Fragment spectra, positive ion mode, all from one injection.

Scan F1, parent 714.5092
95.0571 → 5
97.0708 → 4
107.0578 → 9
109.0734 → 5
121.0002 → 4
121.0742 → 6
131.0607 → 5
135.0904 → 4
147.0936 → 6
149.1088 → 10
151.1257 → 6
159.0950 → 5
161.1132 → 4
173.1094 → 5
175.0923 → 4
175.1311 → 7
184.0520 → 10
239.2215 → 5
243.1958 → 5 C14H27O3+
260.2211 → 28 C14H30NO3+
261.2130 → 9
278.2051 → 5
304.2530 → 6
313.2582 → 7
317.2362 → 18
514.4557 → 4
532.4779 → 5
554.4796 → 4 C33H64NO5+ (loss of C6H9O3P)
556.4560 → 4
573.4856 → 100
574.4897 → 53
575.4894 → 14
711.3164 → 5
711.4642 → 12
712.4635 → 9
714.5040 → 7 precursor
Fragments are those of a phosphatidylethanolamine. Mass fits PE 34:3, C39H72NO8P, as [M+H]+. Elutes at 6.7 min.

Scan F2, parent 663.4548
383.1332 → 10
384.1379 → 2
439.1984 → 37
440.2023 → 11
495.2632 → 100
496.2663 → 34
497.2701 → 6
551.3270 → 56 C34H48O4P+ (loss of C8H16)
552.3300 → 22
553.3335 → 4
607.3906 → 30 C38H56O4P+ (loss of C4H8)
608.3944 → 13
609.3978 → 3
663.4543 → 10 precursor
C42H63O4P, seen as [M+H]+. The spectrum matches Tris(2,4-di-tert-butylphenyl)phosphate, CC(C)(C)c1ccc(OP(=O)(Oc2ccc(C(C)(C)C)cc2C(C)(C)C)Oc2ccc(C(C)(C)C)cc2C(C)(C)C)c(C(C)(C)C)c1 (MSI level 2). Elutes at 8.4 min.

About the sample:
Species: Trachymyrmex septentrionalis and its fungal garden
MS platform: impact HD
This injection: material: fungus garden; latitude and longitude as deposited: 35.86 N, 78.76 W; chamber: bottom; extract: dichloromethane:methanol 2:1
Dataset: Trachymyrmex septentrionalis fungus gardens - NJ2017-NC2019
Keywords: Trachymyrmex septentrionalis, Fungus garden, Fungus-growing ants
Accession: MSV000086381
